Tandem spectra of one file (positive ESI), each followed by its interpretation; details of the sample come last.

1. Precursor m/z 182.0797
91.0537 3 C7H7+ (C2H5NO3 lost)
119.0479 16 C8H7O+ (CH5NO2 lost)
123.0433 27 C7H7O2+ (C2H5NO lost)
136.0746 100 C8H10NO+ (CH2O2 lost)
137.0780 4
147.0425 10 C9H7O2+ (H2O + NH3 lost)
165.0541 75 C9H9O3+ (NH3 lost)
166.0549 5
182.0798 61 C9H12NO3+ precursor
Interpretation: [M+H]+ of Tyrosine (C9H11NO3); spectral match. NC(Cc1ccc(O)cc1)C(=O)O. (Organic acids and derivatives > Carboxylic acids and derivatives). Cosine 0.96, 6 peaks. It comes off at 0.5 min.

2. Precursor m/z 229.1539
84.0447 14 C4H6NO+ (C7H15NO2 lost)
86.0959 84 C5H12N+ (C6H9NO3 lost)
116.0691 100 C5H10NO2+ (C6H11NO lost)
118.0811 6
128.0753 4
168.0680 7
182.0815 7
183.1118 13 C9H15N2O2+ (C2H6O lost)
185.1055 6
187.1146 4
195.1472 4
211.0870 5
221.0441 4
229.1532 73 C11H21N2O3+ precursor
Interpretation: Likely formula C11H20N2O3 ([M+H]+, ion C11H21N2O3+). Likely class: Carboxylic acids and derivatives. It comes off at 2.1 min.
Possible structures for C11H20N2O3 [M+H]+ (probability): H-Ile-Pro-OH, CCC(C)C(N)C(=O)N1CCCC1C(=O)O (19%); Leucylproline, CC(C)CC(N)C(=O)N1CCCC1C(=O)O (10%); none of these (71%)

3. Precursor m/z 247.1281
86.0956 49 C5H12N+ (C5H7NO5 lost)
88.0382 3
97.0649 3
132.1016 55 C6H14NO2+ (C4H5NO3 lost)
133.1070 7
155.1168 3 C8H15N2O+ (C2H4O4 lost)
183.1113 4 C9H15N2O2+ (CH2O2 + H2O lost)
184.1133 2
201.1226 76 C9H17N2O3+ (CH2O2 lost)
202.1265 9
229.1158 6 C10H17N2O4+ (H2O lost)
247.1282 100 C10H19N2O5+ precursor
Interpretation: Likely formula C10H18N2O5 ([M+H]+, ion C10H19N2O5+). It comes off at 1.5 min.
Possible structures for C10H18N2O5 [M+H]+ (probability): beta-Aspartylleucine, CC(C)CC(NC(=O)CC(N)C(=O)O)C(=O)O (17%); beta-Asp-Ile, CCC(C)C(NC(=O)CC(N)C(=O)O)C(=O)O (11%); Asp-Ile, CCC(C)C(NC(=O)C(N)CC(=O)O)C(=O)O (6%); aspartylleucine, CC(C)CC(NC(=O)C(N)CC(=O)O)C(=O)O (4%); none of these (62%)

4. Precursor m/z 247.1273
86.0955 38 C5H12N+ (C5H7NO5 lost)
132.1021 24 C6H14NO2+ (C4H5NO3 lost)
155.1140 7
187.1091 3
201.1221 100 C9H17N2O3+ (CH2O2 lost)
202.1245 6
229.1173 8 C10H17N2O4+ (H2O lost)
247.1293 79 C10H19N2O5+ precursor
Interpretation: Likely formula C10H18N2O5 ([M+H]+, ion C10H19N2O5+). It comes off at 1.4 min.
Possible structures for C10H18N2O5 [M+H]+ (probability): beta-Aspartylleucine, CC(C)CC(NC(=O)CC(N)C(=O)O)C(=O)O (17%); beta-Asp-Ile, CCC(C)C(NC(=O)CC(N)C(=O)O)C(=O)O (11%); Asp-Ile, CCC(C)C(NC(=O)C(N)CC(=O)O)C(=O)O (6%); aspartylleucine, CC(C)CC(NC(=O)C(N)CC(=O)O)C(=O)O (4%); none of these (62%)

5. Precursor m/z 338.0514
138.0110 5 C5H4N3S+
155.0374 28 C5H7N4S+ (piece *Cc1csc(N=C(N)N)n1)
189.0252 100 C5H9N4S2+ (piece *SCc1csc(N=C(N)N)n1)
190.0260 6
191.0220 4
259.0785 81 C8H15N6S2+ (piece *N=C(N)CCSCc1csc(N=C(N)N)n1)
260.0808 9
261.0752 5
338.0508 13 C8H16N7O2S3+ precursor
Interpretation: famotidine, NC(N)=Nc1nc(CSCCC(N)=NS(N)(=O)=O)cs1; C8H15N7O2S3, [M+H]+. No standard was run. Likely class: Azoles. It comes off at 2.1 min.
Possible structures for C8H15N7O2S3 [M+H]+ (probability): famotidine, NC(N)=Nc1nc(CSCCC(N)=NS(N)(=O)=O)cs1 (94%); none of these (6%)

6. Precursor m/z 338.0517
138.0106 4 C5H4N3S+
155.0378 26 C5H7N4S+ (piece *Cc1csc(N=C(N)N)n1)
189.0253 100 C5H9N4S2+ (piece *SCc1csc(N=C(N)N)n1)
190.0268 6
191.0218 5
259.0786 87 C8H15N6S2+ (piece *N=C(N)CCSCc1csc(N=C(N)N)n1)
260.0804 12
261.0730 5
338.0506 15 C8H16N7O2S3+ precursor
Interpretation: famotidine, NC(N)=Nc1nc(CSCCC(N)=NS(N)(=O)=O)cs1; C8H15N7O2S3, [M+H]+. No standard was run. Likely class: Azoles. It comes off at 2.1 min.
Possible structures for C8H15N7O2S3 [M+H]+ (probability): famotidine, NC(N)=Nc1nc(CSCCC(N)=NS(N)(=O)=O)cs1 (94%); none of these (6%)

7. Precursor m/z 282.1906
86.0972 12 C5H12N+ (C7H16O6 lost)
132.1006 100 C6H14NO2+ (C6H14O4 lost)
133.1042 4
150.0772 14
153.1016 3
154.0836 4
169.0557 3
224.1004 4
233.0487 5
263.1190 3
Interpretation: Likely formula C12H27NO6 ([M+H]+, ion C12H28NO6+). It comes off at 0.6 min.
Possible structures for C12H27NO6 [M+H]+ (probability): OCCOCCOCCOCCN(CCO)CCO (11%); OCCOCCNCCOCCOCCOCCO (6%); none of these (83%)

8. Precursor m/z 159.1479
86.0603 8 C4H8NO+ (piece *CNC(=O)CC)
86.0955 28 C5H12N+ (piece *CCCCCN)
97.0087 1
99.0530 1
103.1285 2
113.0691 1
125.0070 2
142.0959 1
142.1216 20 C8H16NO+ (NH3 lost)
157.0256 1
159.1482 100 C8H19N2O+ precursor
Interpretation: C3:0 Cadaverine, CCC(=O)NCCCCCN; C8H18N2O, [M+H]+. No standard was run. Likely class: Carboxylic acids and derivatives. It comes off at 0.6 min.
Possible structures for C8H18N2O [M+H]+ (probability): C3:0 Cadaverine, CCC(=O)NCCCCCN (94%); none of these (6%)

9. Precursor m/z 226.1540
84.0797 5 C5H10N+ (C6H10N2O2 lost)
86.0601 7 C4H8NO+ (C7H12N2O lost)
110.0712 9 C5H8N3+ (C6H12O2 lost)
125.0702 26 C6H9N2O+ (C5H11NO lost)
153.0681 8
156.0751 6 C6H10N3O2+ (C5H10 lost)
163.0849 8 C9H11N2O+ (C2H9NO lost)
176.9846 8
181.0954 16 C9H13N2O2+ (C2H7N lost)
198.0854 6
209.0919 6
209.1292 54 C11H17N2O2+ (NH3 lost)
210.1307 6
226.1537 100 C11H20N3O2+ precursor
Interpretation: Ion formula probably C11H20N3O2+. It comes off at 0.7 min.

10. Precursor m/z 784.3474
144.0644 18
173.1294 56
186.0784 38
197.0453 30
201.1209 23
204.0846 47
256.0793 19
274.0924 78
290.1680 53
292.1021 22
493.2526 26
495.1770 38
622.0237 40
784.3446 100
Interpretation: No confident match or formula. It comes off at 0.8 min.

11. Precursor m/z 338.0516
138.0116 5 C5H4N3S+
155.0375 28 C5H7N4S+ (piece *Cc1csc(N=C(N)N)n1)
189.0253 100 C5H9N4S2+ (piece *SCc1csc(N=C(N)N)n1)
190.0264 6
191.0217 6
259.0786 78 C8H15N6S2+ (piece *N=C(N)CCSCc1csc(N=C(N)N)n1)
260.0790 7
261.0747 4
338.0519 15 C8H16N7O2S3+ precursor
Interpretation: famotidine, NC(N)=Nc1nc(CSCCC(N)=NS(N)(=O)=O)cs1; C8H15N7O2S3, [M+H]+. No standard was run. Likely class: Azoles. It comes off at 2.0 min.
Possible structures for C8H15N7O2S3 [M+H]+ (probability): famotidine, NC(N)=Nc1nc(CSCCC(N)=NS(N)(=O)=O)cs1 (94%); none of these (6%)

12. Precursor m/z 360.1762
86.0592 4
86.0962 11 C5H12N+
132.0641 100 C5H10NO3+
133.0671 6
189.0855 6 C7H13N2O4+ (C8H13NO3 lost)
201.1222 31 C9H17N2O3+ (C6H9NO4 lost)
229.1169 19 C10H17N2O4+ (C5H9NO3 lost)
360.1712 7 C15H26N3O7+ precursor
Interpretation: Likely formula C15H25N3O7 ([M+H]+, ion C15H26N3O7+). Likely class: Carboxylic acids and derivatives. It comes off at 2.1 min.

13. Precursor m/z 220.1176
86.0943 4
90.0542 35 C3H8NO2+ (C6H10O3 lost)
103.0739 5 C5H11O2+ (C4H7NO3 lost)
116.0338 11 C4H6NO3+ (C5H12O2 lost)
124.0742 4 C7H10NO+ (C2H8O4 lost)
130.0381 2
175.0870 3
178.9297 2
184.0962 10 C9H14NO3+ (2 H2O lost)
185.1019 3
200.1360 2
202.1067 21 C9H16NO4+ (H2O lost)
203.1071 6
220.1180 100 C9H18NO5+ precursor
Interpretation: C9H17NO5, [M+H]+: pantothenic acid or an isomer (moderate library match). CC(C)(CO)C(O)C(=O)NCCC(=O)O. Belongs to Organic oxygen compounds > Organooxygen compounds. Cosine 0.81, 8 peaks. It comes off at 1.3 min.

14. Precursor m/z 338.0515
138.0114 4
155.0378 28 C5H7N4S+ (piece *Cc1csc(N=C(N)N)n1)
189.0257 100 C5H9N4S2+ (piece *SCc1csc(N=C(N)N)n1)
190.0269 6
191.0220 6
259.0788 86 C8H15N6S2+ (piece *N=C(N)CCSCc1csc(N=C(N)N)n1)
260.0806 10
261.0744 4
338.0521 16 C8H16N7O2S3+ precursor
Interpretation: famotidine, NC(N)=Nc1nc(CSCCC(N)=NS(N)(=O)=O)cs1; C8H15N7O2S3, [M+H]+. No standard was run. Likely class: Azoles. It comes off at 2.1 min.
Possible structures for C8H15N7O2S3 [M+H]+ (probability): famotidine, NC(N)=Nc1nc(CSCCC(N)=NS(N)(=O)=O)cs1 (94%); none of these (6%)

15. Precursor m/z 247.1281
86.0940 28
87.0537 3
88.0372 4
116.0354 3
132.1009 21 C6H14NO2+ (C4H5NO3 lost)
155.1167 9 C8H15N2O+ (C2H4O4 lost)
183.1105 3 C9H15N2O2+ (CH2O2 + H2O lost)
184.0972 3 C9H14NO3+ (CH5NO2 lost)
200.1421 2
201.1226 71 C9H17N2O3+ (CH2O2 lost)
202.1257 15
203.1304 2
229.1179 6 C10H17N2O4+ (H2O lost)
247.1278 100 C10H19N2O5+ precursor
Interpretation: Likely formula C10H18N2O5 ([M+H]+, ion C10H19N2O5+). It comes off at 1.4 min.
Possible structures for C10H18N2O5 [M+H]+ (probability): beta-Aspartylleucine, CC(C)CC(NC(=O)CC(N)C(=O)O)C(=O)O (17%); beta-Asp-Ile, CCC(C)C(NC(=O)CC(N)C(=O)O)C(=O)O (11%); Asp-Ile, CCC(C)C(NC(=O)C(N)CC(=O)O)C(=O)O (6%); aspartylleucine, CC(C)CC(NC(=O)C(N)CC(=O)O)C(=O)O (4%); none of these (62%)

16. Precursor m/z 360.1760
86.0594 3
86.0958 9 C5H12N+
132.0642 100 C5H10NO3+
133.0683 5
189.0871 3
201.1222 28 C9H17N2O3+ (C6H9NO4 lost)
229.1175 15 C10H17N2O4+ (C5H9NO3 lost)
360.1743 6 C15H26N3O7+ precursor
Interpretation: Likely formula C15H25N3O7 ([M+H]+, ion C15H26N3O7+). Likely class: Carboxylic acids and derivatives. It comes off at 2.2 min.

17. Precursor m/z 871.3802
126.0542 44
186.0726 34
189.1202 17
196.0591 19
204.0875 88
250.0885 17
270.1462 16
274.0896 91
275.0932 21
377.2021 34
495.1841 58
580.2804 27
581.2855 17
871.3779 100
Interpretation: Unassigned. It comes off at 0.8 min.

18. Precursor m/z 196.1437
85.0627 3
95.0594 36 C5H7N2+ (C5H11NO lost)
112.0852 34 C5H10N3+ (C5H8O lost)
118.0624 4
136.0758 11 C8H10NO+ (C2H8N2 lost)
148.0664 4
150.0317 4
150.0890 3
152.0715 7
161.0807 5
174.0633 3
178.1266 4
179.0708 9
196.1426 100 C10H18N3O+ precursor
Interpretation: Likely formula C10H17N3O ([M+H]+, ion C10H18N3O+). It comes off at 2.0 min.
Possible structures for C10H17N3O [M+H]+ (probability): histamine-C5:0, CCCCC(=O)NCCc1ncc[nH]1 (13%); N-[2-(1H-imidazol-4-yl)ethyl]-3-methylbutanamide, CC(C)CC(=O)NCCc1c[nH]cn1 (11%); none of these (76%)

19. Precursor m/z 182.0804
91.0523 4 C7H7+ (C2H5NO3 lost)
119.0485 14 C8H7O+ (CH5NO2 lost)
123.0438 35 C7H7O2+ (C2H5NO lost)
136.0745 100 C8H10NO+ (CH2O2 lost)
137.0795 5
147.0430 11 C9H7O2+ (H2O + NH3 lost)
165.0534 76 C9H9O3+ (NH3 lost)
166.0571 6
182.0798 53 C9H12NO3+ precursor
Interpretation: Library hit: Tyrosine; C9H11NO3; [M+H]+; c1(CC(N)C(=O)O)ccc(O)cc1. (Organic acids and derivatives > Carboxylic acids and derivatives). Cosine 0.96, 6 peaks. It comes off at 0.5 min.

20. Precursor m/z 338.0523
84.0804 5
130.0857 7
138.0125 4
141.1041 4
155.0371 25 C5H7N4S+ (piece *Cc1csc(N=C(N)N)n1)
189.0254 100 C5H9N4S2+ (piece *SCc1csc(N=C(N)N)n1)
190.0289 7
191.0237 3
251.1233 4
259.0786 78 C8H15N6S2+ (piece *N=C(N)CCSCc1csc(N=C(N)N)n1)
260.0797 8
261.0766 7
301.1154 4
338.0518 12 C8H16N7O2S3+ precursor
Interpretation: famotidine, NC(N)=Nc1nc(CSCCC(N)=NS(N)(=O)=O)cs1; C8H15N7O2S3, [M+H]+. No standard was run. Likely class: Azoles. It comes off at 2.0 min.
Possible structures for C8H15N7O2S3 [M+H]+ (probability): famotidine, NC(N)=Nc1nc(CSCCC(N)=NS(N)(=O)=O)cs1 (91%); none of these (9%)

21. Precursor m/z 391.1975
84.0798 5 C5H10N+
129.1008 7 C6H13N2O+
130.0643 2 C9H8N+
130.0850 5 C6H12NO2+
147.0909 1 C9H11N2+
147.1117 6 C6H15N2O2+
155.0376 1
157.0771 2
175.0864 8 C10H11N2O+
203.0816 11 C11H11N2O2+ (C8H16N2O3 lost)
245.0918 13 C13H13N2O3+ (C6H14N2O2 lost)
246.0964 2
373.1885 1
391.1963 100 C19H27N4O5+ precursor
Interpretation: Likely formula C19H26N4O5 ([M+H]+, ion C19H27N4O5+). Likely class: Carboxylic acids and derivatives. It comes off at 2.2 min.
Possible structures for C19H26N4O5 [M+H]+ (probability): NCCCCC(NC(=O)CC1NC(=O)C(Cc2ccccc2)NC1=O)C(=O)O (in silico) (19%); none of these (81%)

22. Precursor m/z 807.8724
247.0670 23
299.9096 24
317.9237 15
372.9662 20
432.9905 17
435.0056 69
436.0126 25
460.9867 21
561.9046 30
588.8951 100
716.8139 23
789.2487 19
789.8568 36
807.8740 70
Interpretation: Not annotated. It comes off at 0.8 min.

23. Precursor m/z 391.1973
84.0799 13 C5H10N+
91.0530 2 C7H7+
129.1011 16 C6H13N2O+
130.0638 3 C9H8N+
130.0854 9 C6H12NO2+
131.0700 2 C6H11O3+
147.1111 9 C6H15N2O2+
157.0761 1 C10H9N2+
158.0580 3
175.0855 16 C10H11N2O+
203.0806 19 C11H11N2O2+ (C8H16N2O3 lost)
245.0913 21 C13H13N2O3+ (C6H14N2O2 lost)
246.0942 5
391.1954 100 C19H27N4O5+ precursor
Interpretation: Likely formula C19H26N4O5 ([M+H]+, ion C19H27N4O5+). Likely class: Carboxylic acids and derivatives. It comes off at 2.2 min.
Possible structures for C19H26N4O5 [M+H]+ (probability): NCCCCC(NC(=O)CC1NC(=O)C(Cc2ccccc2)NC1=O)C(=O)O (in silico) (19%); none of these (81%)

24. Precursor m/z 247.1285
86.0958 32 C5H12N+ (C5H7NO5 lost)
87.0993 6
88.0374 3
132.1006 39 C6H14NO2+ (C4H5NO3 lost)
155.1160 5 C8H15N2O+ (C2H4O4 lost)
201.1224 83 C9H17N2O3+ (CH2O2 lost)
202.1233 7
229.1173 6 C10H17N2O4+ (H2O lost)
247.1279 100 C10H19N2O5+ precursor
Interpretation: Likely formula C10H18N2O5 ([M+H]+, ion C10H19N2O5+). It comes off at 1.5 min.
Possible structures for C10H18N2O5 [M+H]+ (probability): beta-Aspartylleucine, CC(C)CC(NC(=O)CC(N)C(=O)O)C(=O)O (17%); beta-Asp-Ile, CCC(C)C(NC(=O)CC(N)C(=O)O)C(=O)O (11%); Asp-Ile, CCC(C)C(NC(=O)C(N)CC(=O)O)C(=O)O (6%); aspartylleucine, CC(C)CC(NC(=O)C(N)CC(=O)O)C(=O)O (4%); none of these (62%)

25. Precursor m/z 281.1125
86.0585 17 C4H8NO+ (C9H9NO4 lost)
103.0517 6
120.0792 100 C8H10N+ (C5H7NO5 lost)
121.0846 14
123.0846 5
128.0478 8 C9H6N+ (C4H11NO5 lost)
132.0636 17 C5H10NO3+ (C8H7NO2 lost)
133.0684 6
166.0854 37 C9H12NO2+ (C4H5NO3 lost)
189.1004 7 C11H13N2O+ (C2H4O4 lost)
235.1066 36 C12H15N2O3+ (CH2O2 lost)
263.1105 10
279.1342 11
281.1139 47 C13H17N2O5+ precursor
Interpretation: Likely formula C13H16N2O5 ([M+H]+, ion C13H17N2O5+). It comes off at 2.2 min.
Possible structures for C13H16N2O5 [M+H]+ (probability): beta-aspartyl-phenylalanine, NC(CC(=O)NC(Cc1ccccc1)C(=O)O)C(=O)O (24%); Asp-Phe, NC(CC(=O)O)C(=O)NC(Cc1ccccc1)C(=O)O (5%); H-phe-asp-oh, NC(Cc1ccccc1)C(=O)NC(CC(=O)O)C(=O)O (4%); none of these (67%)

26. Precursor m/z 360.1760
86.0596 7 C4H8NO+
86.0961 11 C5H12N+
132.0642 100 C5H10NO3+
133.0688 5
143.0797 3
173.0900 3
189.0852 11 C7H13N2O4+ (C8H13NO3 lost)
201.1226 37 C9H17N2O3+ (C6H9NO4 lost)
202.1258 4
229.1187 10 C10H17N2O4+ (C5H9NO3 lost)
268.1262 4
358.2010 3
360.1754 6 C15H26N3O7+ precursor
Interpretation: Likely formula C15H25N3O7 ([M+H]+, ion C15H26N3O7+). Likely class: Carboxylic acids and derivatives. It comes off at 2.1 min.

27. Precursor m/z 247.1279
86.0954 36 C5H12N+ (C5H7NO5 lost)
132.1015 35 C6H14NO2+ (C4H5NO3 lost)
155.1162 10 C8H15N2O+ (C2H4O4 lost)
201.1226 94 C9H17N2O3+ (CH2O2 lost)
202.1250 6
229.1142 4
247.1273 100 C10H19N2O5+ precursor
Interpretation: Likely formula C10H18N2O5 ([M+H]+, ion C10H19N2O5+). It comes off at 1.6 min.
Possible structures for C10H18N2O5 [M+H]+ (probability): beta-Aspartylleucine, CC(C)CC(NC(=O)CC(N)C(=O)O)C(=O)O (17%); beta-Asp-Ile, CCC(C)C(NC(=O)CC(N)C(=O)O)C(=O)O (11%); Asp-Ile, CCC(C)C(NC(=O)C(N)CC(=O)O)C(=O)O (6%); aspartylleucine, CC(C)CC(NC(=O)C(N)CC(=O)O)C(=O)O (4%); none of these (62%)

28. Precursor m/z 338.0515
100.0792 4
136.0817 4
138.0096 6
152.0653 4
155.0371 19 C5H7N4S+ (piece *Cc1csc(N=C(N)N)n1)
156.0804 4
189.0245 100 C5H9N4S2+ (piece *SCc1csc(N=C(N)N)n1)
190.0248 9
191.0185 10
224.1004 4
259.0780 56 C8H15N6S2+ (piece *N=C(N)CCSCc1csc(N=C(N)N)n1)
260.0808 8
261.0717 5
338.0501 10 C8H16N7O2S3+ precursor
Interpretation: famotidine, NC(N)=Nc1nc(CSCCC(N)=NS(N)(=O)=O)cs1; C8H15N7O2S3, [M+H]+. No standard was run. Likely class: Azoles. It comes off at 2.0 min.
Possible structures for C8H15N7O2S3 [M+H]+ (probability): famotidine, NC(N)=Nc1nc(CSCCC(N)=NS(N)(=O)=O)cs1 (91%); none of these (9%)

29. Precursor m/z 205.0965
118.0645 9 C8H8N+ (C3H5NO2 lost)
130.0610 4
132.0811 6 C9H10N+ (C2H3NO2 lost)
143.0692 5
144.0799 11 C10H10N+ (CH3NO2 lost)
146.0591 31 C9H8NO+ (C2H5NO lost)
147.0590 7
159.0910 10 C10H11N2+ (CH2O2 lost)
170.0600 4 C11H8NO+ (H2O + NH3 lost)
188.0693 100 C11H10NO2+ (NH3 lost)
189.0682 4
205.0997 11
Interpretation: [M+H]+ of Tryptophan (C11H12N2O2); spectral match. NC(Cc1c[nH]c2ccccc12)C(=O)O The spectrum does not separate it from O=C(O)CNCc1c[nH]c2ccccc12. Class: Indoles and derivatives. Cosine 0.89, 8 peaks. It comes off at 2.1 min.

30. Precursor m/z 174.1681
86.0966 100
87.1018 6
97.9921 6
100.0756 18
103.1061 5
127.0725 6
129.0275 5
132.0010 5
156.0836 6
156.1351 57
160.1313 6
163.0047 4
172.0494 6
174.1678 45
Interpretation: Unassigned. It comes off at 1.1 min.

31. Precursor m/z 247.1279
86.0949 39 C5H12N+ (C5H7NO5 lost)
132.1011 28 C6H14NO2+ (C4H5NO3 lost)
155.1166 7 C8H15N2O+ (C2H4O4 lost)
201.1219 99 C9H17N2O3+ (CH2O2 lost)
202.1247 11
229.1186 4
230.1228 4
247.1279 100 C10H19N2O5+ precursor
Interpretation: Likely formula C10H18N2O5 ([M+H]+, ion C10H19N2O5+). It comes off at 1.4 min.
Possible structures for C10H18N2O5 [M+H]+ (probability): beta-Aspartylleucine, CC(C)CC(NC(=O)CC(N)C(=O)O)C(=O)O (17%); beta-Asp-Ile, CCC(C)C(NC(=O)CC(N)C(=O)O)C(=O)O (11%); Asp-Ile, CCC(C)C(NC(=O)C(N)CC(=O)O)C(=O)O (6%); aspartylleucine, CC(C)CC(NC(=O)C(N)CC(=O)O)C(=O)O (4%); none of these (62%)

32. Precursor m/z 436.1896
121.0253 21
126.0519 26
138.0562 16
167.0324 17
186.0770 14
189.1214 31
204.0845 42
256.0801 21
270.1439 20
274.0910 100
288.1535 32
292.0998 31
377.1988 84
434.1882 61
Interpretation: No annotation. It comes off at 1.2 min.

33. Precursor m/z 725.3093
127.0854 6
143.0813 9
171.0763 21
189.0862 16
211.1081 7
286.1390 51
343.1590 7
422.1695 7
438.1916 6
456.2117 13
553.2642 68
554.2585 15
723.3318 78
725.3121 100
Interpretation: Unknown. It comes off at 2.1 min.

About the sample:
Species: Homo sapiens
Instrument: maXis
Study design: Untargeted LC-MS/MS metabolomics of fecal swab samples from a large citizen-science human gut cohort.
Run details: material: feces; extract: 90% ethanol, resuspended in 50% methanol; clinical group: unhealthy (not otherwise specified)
Project: AmericanGut3K dataset
Repository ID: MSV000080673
